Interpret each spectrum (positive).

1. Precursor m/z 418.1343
strong (>30%): 418.134 [C17H24NO11+ precursor] 358.113 [C15H20NO9+] 316.103 [C13H18NO8+] 298.092 [C13H16NO7+] 238.071 [C11H12NO5+] 196.061 [C9H10NO4+] 179.034 [C9H7O4+] 178.050 [C9H8NO3+] 151.039 [C8H7O3+] 150.055 [C8H8NO2+] 122.060 [C7H8NO+] 85.028 [C4H5O2+]
medium (5-30%): 256.081 [C11H14NO6+] 182.045 [C8H8NO4+]
Annotation: Composition C17H24NO11+; not identified further. RT 142 s.

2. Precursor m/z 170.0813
strong (>30%): 89.071 83.086 [C6H11+] 72.044 [C3H6NO+]
medium (5-30%): 148.018 130.050 [C5H8NO3+] 130.008 120.024 97.008 88.953 86.096 [C5H12N+] 84.044 [C4H6NO+] 78.997 72.081 [C4H10N+] 55.055 [C4H7+]
Annotation: Composition C8H12NO3+; not identified further. RT 142 s.

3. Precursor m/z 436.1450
strong (>30%): 418.134 [C17H24NO11+] 358.113 [C15H20NO9+] 316.103 [C13H18NO8+] 298.092 [C13H16NO7+] 238.071 [C11H12NO5+] 196.061 [C9H10NO4+] 182.045 [C8H8NO4+] 179.034 [C9H7O4+] 178.050 [C9H8NO3+] 151.039 [C8H7O3+] 150.055 [C8H8NO2+] 136.039 [C7H6NO2+]
medium (5-30%): 134.060 [C8H8NO+] 122.060 [C7H8NO+]
Annotation: Composition C17H26NO12+; not identified further. RT 142 s.

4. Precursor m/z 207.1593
strong (>30%): 73.065 [C4H9O+]
medium (5-30%): 147.117 105.070 [C8H9+] 98.975 91.054 [C7H7+] 81.070 [C6H9+] 59.049 [C3H7O+] 56.965
weak (<5%): 147.064 119.086 [C9H11+] 107.086 95.086 [C7H11+] 93.070 [C7H9+] 79.054 [C6H7+]
Annotation: C10H23O4+; most likely C10H22O4 as [M+H]+. No structure assigned. Class: Organooxygen compounds. RT 150 s.

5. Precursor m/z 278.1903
strong (>30%): 278.190 [C20H24N+ precursor] 105.070 [C8H9+] 91.054 [C7H7+ benzyl/tropylium]
medium (5-30%): 233.132 [C18H17+] 218.109 [C17H14+•] 205.101 [C16H13+ (piece *C=C1c2ccccc2CCc2ccccc21)] 203.086 191.086 [C15H11+] 179.086 [C14H11+] 155.085 [C12H11+] 129.070 [C10H9+] 117.070 [C9H9+] 84.081 [C5H10N+]
weak (<5%): 178.078 [C14H10+•]
Annotation: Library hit: Amitriptyline; C20H23N; [M+H]+; CN(C)CCC=C1c2ccccc2CCc2ccccc21. (Dibenzocycloheptenes). RT 159 s.

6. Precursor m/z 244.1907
strong (>30%): 226.180 [C13H24NO2+]
medium (5-30%): 208.170 [C13H22NO+] 180.175 [C12H22N+] 163.148 [C12H19+] 121.101 [C9H13+] 107.086 [C8H11+] 97.101 [C7H13+] 95.086 [C7H11+] 93.070 [C7H9+] 83.086 [C6H11+] 81.070 [C6H9+] 69.070 [C5H9+] 67.054 [C5H7+] 55.055 [C4H7+]
Annotation: C13H26NO3+; most likely C13H25NO3 as [M+H]+. No structure assigned. Class: Fatty Acyls. RT 161 s.
Possible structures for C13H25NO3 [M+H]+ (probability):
- 0.21 13-amino-13-oxotridecanoic acid, NC(=O)CCCCCCCCCCCC(=O)O (in silico)
- 0.79 none of these

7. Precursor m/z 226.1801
strong (>30%): 226.180 [C13H24NO2+ precursor] 180.175 [C12H22N+] 95.086 [C7H11+] 81.070 [C6H9+]
medium (5-30%): 208.170 163.148 [C12H19+] 121.101 [C9H13+] 107.086 [C8H11+] 97.101 [C7H13+] 93.070 [C7H9+] 83.086 [C6H11+] 69.070 [C5H9+] 67.054 [C5H7+] 55.055 [C4H7+]
Annotation: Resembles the [M+H-H2O]+ spectrum of FA 13:1;O2 (m/z 227.1642); the precursor differs by +HN -O. Ion formula C13H24NO2+. Probably O replaced by NH (such as acid to amide); the site is not known. The scaffold is a hypothesis. May be an in-source fragment of scan 6. RT 161 s.

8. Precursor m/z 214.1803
strong (>30%): 161.132 [C12H17+] 95.086 [C7H11+] 81.070 [C6H9+] 67.054 [C5H7+] 61.011
medium (5-30%): 191.146 179.143 [C12H19O+] 149.941 131.930 109.101 [C8H13+] 83.085 [C6H11+] 79.021 69.070 [C5H9+] 55.055 [C4H7+]
Annotation: Composition C12H24NO2+; not identified further. RT 162 s.

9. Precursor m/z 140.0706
strong (>30%): 140.070 [C7H10NO2+ precursor] 94.065 [C6H8N+]
medium (5-30%): 122.060 [C7H8NO+] 116.973 116.966 112.076 [C6H10NO+] 112.039 [C5H6NO2+] 98.961 98.060 [C5H8NO+] 80.945 74.096 70.065 [C4H8N+] 67.054 [C5H7+] 57.935
Annotation: Composition C7H10NO2+; not identified further. RT 163 s.

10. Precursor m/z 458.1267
strong (>30%): 458.127 [C17H25NNaO12+ precursor] 440.116 [C17H23NNaO11+] 380.095 [C15H19NNaO9+]
medium (5-30%): 398.107 [C15H21NNaO10+] 337.091 [C14H18NaO8+] 336.106 [C14H19NNaO7+] 294.097 [C14H16NO6+] 277.069 [C12H14NaO6+] 276.084 [C12H15NNaO5+] 134.060 [C8H8NO+] 86.096 [C5H12N+] 70.065 [C4H8N+]
weak (<5%): 320.074 [C13H15NNaO7+] 72.081 [C4H10N+]
Annotation: C17H25NNaO12+; most likely C17H25NO12 as [M+Na]+. No structure assigned. RT 164 s.
Possible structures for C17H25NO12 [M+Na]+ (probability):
- 0.11 CC(=O)NC1C(OC(C)=O)CC(O)(C(=O)O)OC1C(O)C(COC(C)=O)OC(C)=O
- 0.07 CC(=O)NC1C(OC(C)=O)CC(O)(C(=O)O)OC1C(OC(C)=O)C(O)COC(C)=O
- 0.06 CC(=O)NC1C(O)CC(O)(C(=O)O)OC1C(OC(C)=O)C(COC(C)=O)OC(C)=O
- 0.76 none of these

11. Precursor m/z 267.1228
strong (>30%): 267.123 [C14H19O5+ precursor] 249.112 [C14H17O4+] 157.050 [C7H9O4+]
medium (5-30%): 231.102 [C14H15O3+] 213.091 [C14H13O2+] 203.106 [C13H15O2+] 195.065 [C10H11O4+] 189.055 [C11H9O3+] 185.096 [C13H13O+] 177.055 [C10H9O3+] 157.101 [C12H13+] 153.055 [C8H9O3+] 81.070 [C6H9+] 71.049 [C4H7O+]
Annotation: Composition C14H19O5+; not identified further. RT 165 s.

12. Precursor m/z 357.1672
strong (>30%): 357.167 [C19H26NaO5+ precursor] 339.156 [C19H24NaO4+] 329.172 [C18H26NaO4+] 289.105 [C14H18NaO5+]
medium (5-30%): 311.161 287.126 [C15H20NaO4+] 271.094 [C14H16NaO4+] 217.047 [C10H10NaO4+] 107.085 [C8H11+] 95.086 [C7H11+] 81.070 [C6H9+]
weak (<5%): 329.212 135.117 67.054
Annotation: C19H26NaO5+; most likely C19H26O5 as [M+Na]+. No structure assigned. RT 166 s.

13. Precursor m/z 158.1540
strong (>30%): 158.154 [C9H20NO+ precursor] 102.091 [C5H12NO+]
medium (5-30%): 112.112 [C7H14N+] 112.076 57.070 [C4H9+]
weak (<5%): 140.071 102.055 98.060 86.097 [C5H12N+] 84.081 [C5H10N+] 84.044 70.065 [C4H8N+] 69.070 [C5H9+] 56.050 [C3H6N+]
Annotation: C9H20NO+; most likely C9H19NO as [M+H]+. No structure assigned. RT 167 s.
Possible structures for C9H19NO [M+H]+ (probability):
- 0.12 N,N-dibutylformamide, CCCCN(C=O)CCCC
- 0.04 N-(2-methylpropyl)pentanamide, CCCCC(=O)NCC(C)C
- 0.84 none of these

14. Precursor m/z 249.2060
strong (>30%): 59.049 [C3H7O+]
medium (5-30%): 193.122 57.070 [C4H9+]
weak (<5%): 173.154 137.060 115.112 81.070 [C6H9+] 67.054
Annotation: C13H29O4+; most likely C13H28O4 as [M+H]+. No structure assigned. Class: Organooxygen compounds. RT 167 s.
Possible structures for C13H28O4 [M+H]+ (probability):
- 0.06 2-[2-(2-butoxypropoxy)propoxy]propan-1-ol, CCCCOC(C)COC(C)COC(C)CO
- 0.06 3-[3-(3-butoxypropoxy)propoxy]propan-1-ol, CCCCOCCCOCCCOCCCO
- 0.88 none of these

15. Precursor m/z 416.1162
strong (>30%): 416.116 [C15H23NNaO11+ precursor] 398.106 [C15H21NNaO10+] 338.084 [C13H17NNaO8+]
medium (5-30%): 356.094 294.095 [C12H17NNaO6+]
weak (<5%): 276.084
Annotation: C15H23NNaO11+; most likely C15H23NO11 as [M+Na]+. No structure assigned. RT 167 s.
Possible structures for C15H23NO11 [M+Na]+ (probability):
- 0.14 CC(=O)NC1C(O)CC(O)(C(=O)O)OC1C(O)C(COC(C)=O)OC(C)=O
- 0.10 CC(=O)NC1C(O)CC(O)(C(=O)O)OC1C(OC(C)=O)C(O)COC(C)=O
- 0.76 none of these

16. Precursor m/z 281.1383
strong (>30%): 281.138 [C15H21O5+ precursor] 263.128 [C15H19O4+] 235.000 171.065 [C8H11O4+] 85.065 [C5H9O+] 57.070 [C4H9+]
medium (5-30%): 245.117 [C15H17O3+] 209.081 [C11H13O4+] 203.071 [C12H11O3+] 95.085 [C7H11+] 81.070 [C6H9+] 69.070 [C5H9+] 67.054 [C5H7+] 58.995
Annotation: Composition C15H21O5+; not identified further. RT 169 s.

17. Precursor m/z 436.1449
strong (>30%): 418.134 [C17H24NO11+] 358.113 [C15H20NO9+] 316.103 [C13H18NO8+] 298.091 238.071 [C11H12NO5+] 196.061 [C9H10NO4+] 179.034 [C9H7O4+] 178.050 [C9H8NO3+] 151.039 [C8H7O3+] 150.055 [C8H8NO2+] 136.039 [C7H6NO2+]
medium (5-30%): 182.045 [C8H8NO4+] 134.060 [C8H8NO+] 79.054 [C6H7+]
Annotation: Composition C17H26NO12+; not identified further. RT 170 s.

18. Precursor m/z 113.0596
strong (>30%): 113.060 [C6H9O2+ precursor] 70.029 69.034 [C4H5O+]
medium (5-30%): 96.008
weak (<5%): 96.044 95.024 90.001 70.065 53.003 [C3HO+]
Annotation: Composition C6H9O2+; not identified further. Class: Carboxylic acids and derivatives. RT 170 s.
Possible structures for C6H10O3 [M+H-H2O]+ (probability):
- 0.31 (Hydroxyethyl)methacrylate, C=C(C)C(=O)OCCO
- 0.69 none of these

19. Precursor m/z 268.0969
strong (>30%): 268.097 [C16H14NO3+ precursor] 184.112 [C13H14N+]
medium (5-30%): 212.107 [C14H14NO+]
weak (<5%): 240.102 136.062
Annotation: Composition C16H14NO3+; not identified further. Class: Coumarins and derivatives. Possibly formed in the source. RT 171 s.

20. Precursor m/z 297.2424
strong (>30%): 279.232 [C18H31O2+] 256.263 95.086 [C7H11+] 93.070 [C7H9+] 81.070 [C6H9+] 79.054 [C6H7+] 71.086 [C5H11+] 69.070 [C5H9+] 67.054 [C5H7+] 57.070 [C4H9+] 55.055 [C4H7+]
medium (5-30%): 261.221 [C18H29O+] 109.101 [C8H13+] 107.086 [C8H11+]
Annotation: Composition C18H33O3+; not identified further. RT 173 s.

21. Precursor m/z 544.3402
strong (>30%): 184.073 [C5H15NO4P+] 104.107 [C5H14NO+] 86.096 [C5H12N+]
medium (5-30%): 544.340 [C28H51NO7P+ precursor] 125.000 [C2H6O4P+] 71.073 60.081 [C3H10N+]
weak (<5%): 526.328
Annotation: [M+H]+ of LPC 20:4, C28H50NO7P (rule-based lipid annotation). Double-bond position and branching are not determined. RT 176 s.

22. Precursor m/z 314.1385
strong (>30%): 268.097 [C16H14NO3+]
medium (5-30%): 286.108 [C16H16NO4+] 212.107 [C14H14NO+] 184.112 [C13H14N+]
Annotation: [M+H]+ of C18H19NO4: Coumarin 314, CCOC(=O)c1cc2cc3c4c(c2oc1=O)CCCN4CCC3. RT 181 s.
Possible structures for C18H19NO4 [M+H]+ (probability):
- 0.90 Coumarin 314, CCOC(=O)c1cc2cc3c4c(c2oc1=O)CCCN4CCC3
- 0.10 none of these

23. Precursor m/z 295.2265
strong (>30%): 295.228 [C18H31O3+ precursor] 277.216 [C18H29O2+] 179.143 [C12H19O+] 107.086 [C8H11+] 95.086 [C7H11+] 93.070 [C7H9+] 91.054 [C7H7+] 81.070 [C6H9+] 79.054 [C6H7+] 71.086 [C5H11+] 69.070 [C5H9+] 67.054 [C5H7+] 55.055 [C4H7+]
medium (5-30%): 81.033 [C5H5O+]
Annotation: Composition C18H31O3+; not identified further. RT 181 s.

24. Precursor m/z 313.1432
strong (>30%): 149.023 [C8H5O3+] 91.054 [C7H7+]
medium (5-30%): 95.086 [C7H11+] 81.070 [C6H9+] 71.086 [C5H11+] 69.070 [C5H9+] 67.054 [C5H7+] 57.070 [C4H9+]
weak (<5%): 109.101 85.101 83.085 57.034
Annotation: Composition C19H21O4+; not identified further. Class: Benzene and substituted derivatives. RT 184 s.

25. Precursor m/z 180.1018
strong (>30%): 180.101 [C10H14NO2+ precursor] 152.107 [C9H14NO+]
medium (5-30%): 162.091 [C10H12NO+] 162.054 152.070 [C8H10NO2+] 138.091 [C8H12NO+] 134.097 [C9H12N+] 134.060 [C8H8NO+] 121.088 [C8H11N+•] 121.065 [C8H9O+] 120.081 [C8H10N+] 92.049 [C6H6N+]
weak (<5%): 106.065 [C7H8N+] 79.054 [C6H7+]
Annotation: Composition C10H14NO2+; not identified further. Possibly formed in the source. RT 193 s.

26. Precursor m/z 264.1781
strong (>30%): 106.065 [C7H8N+]
medium (5-30%): 82.065 [C5H8N+]
Annotation: Best ion formula, uncertain: C16H26NS+. RT 194 s.

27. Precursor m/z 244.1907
strong (>30%): 226.180 [C13H24NO2+] 181.159 [C12H21O+] 163.148 [C12H19+] 112.050 97.101 [C7H13+] 95.086 [C7H11+] 83.086 [C6H11+] 81.070 [C6H9+] 69.070 [C5H9+] 55.055 [C4H7+]
medium (5-30%): 121.101 [C9H13+] 107.085 [C8H11+] 67.054 [C5H7+] 57.070 [C4H9+]
Annotation: C13H26NO3+; most likely C13H25NO3 as [M+H]+. No structure assigned. RT 199 s.
Possible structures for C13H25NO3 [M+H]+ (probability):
- 0.10 13-amino-13-oxotridecanoic acid, NC(=O)CCCCCCCCCCCC(=O)O (in silico)
- 0.90 none of these

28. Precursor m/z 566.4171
strong (>30%): 425.399 [C27H53O3+] 57.070 [C4H9+]
medium (5-30%): 394.404 [C26H52NO+] 184.073 [C5H15NO4P+] 104.107 [C5H14NO+] 98.984 [H4O4P+] 95.085 [C7H11+] 86.096 [C5H12N+] 85.101 [C6H13+] 81.070 [C6H9+] 71.086 [C5H11+] 70.102 70.098 62.060 [C2H8NO+]
Annotation: Composition C29H61NO7P+; not identified further. Class: Glycerophospholipids. RT 202 s.

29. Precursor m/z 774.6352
strong (>30%): 184.073 [C5H15NO4P+] 86.096 [C5H12N+]
medium (5-30%): 125.000 [C2H6O4P+] 60.081 [C3H10N+]
weak (<5%): 98.984 71.073
Annotation: [M+H]+ of PC O-36:1, C44H88NO7P (rule-based lipid annotation). RT 210 s.

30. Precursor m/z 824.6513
strong (>30%): 184.073 [C5H15NO4P+] 86.096 [C5H12N+]
medium (5-30%): 125.000 [C2H6O4P+] 60.081 [C3H10N+]
weak (<5%): 98.984 71.073
Annotation: [M+H]+ of PC O-40:4, C48H90NO7P (rule-based lipid annotation). RT 212 s.

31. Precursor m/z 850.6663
strong (>30%): 184.073 [C5H15NO4P+]
medium (5-30%): 125.000 [C2H6O4P+] 86.096 [C5H12N+] 60.081 [C3H10N+]
weak (<5%): 98.984 71.073
Annotation: Lipid: PC O-42:5 (C50H92NO7P, [M+H]+). RT 212 s.

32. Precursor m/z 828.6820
strong (>30%): 184.073 [C5H15NO4P+]
medium (5-30%): 125.000 [C2H6O4P+] 86.096 [C5H12N+] 60.081 [C3H10N+]
weak (<5%): 185.077 98.984 71.073
Annotation: Lipid: PC O-40:2 (C48H94NO7P, [M+H]+). Only the total of carbons and double bonds is known. RT 214 s.

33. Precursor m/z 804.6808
strong (>30%): 184.073 [C5H15NO4P+] 86.096 [C5H12N+]
medium (5-30%): 185.077 125.000 [C2H6O4P+] 60.081 [C3H10N+]
weak (<5%): 98.984 [H4O4P+] 71.073
Annotation: Lipid: PC O-38:0 (C46H94NO7P, [M+H]+). RT 219 s.

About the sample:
MS platform: Q Exactive
Run type: blank
Method: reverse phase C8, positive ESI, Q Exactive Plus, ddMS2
Study: Mice GIMap Large-Intestine Positive
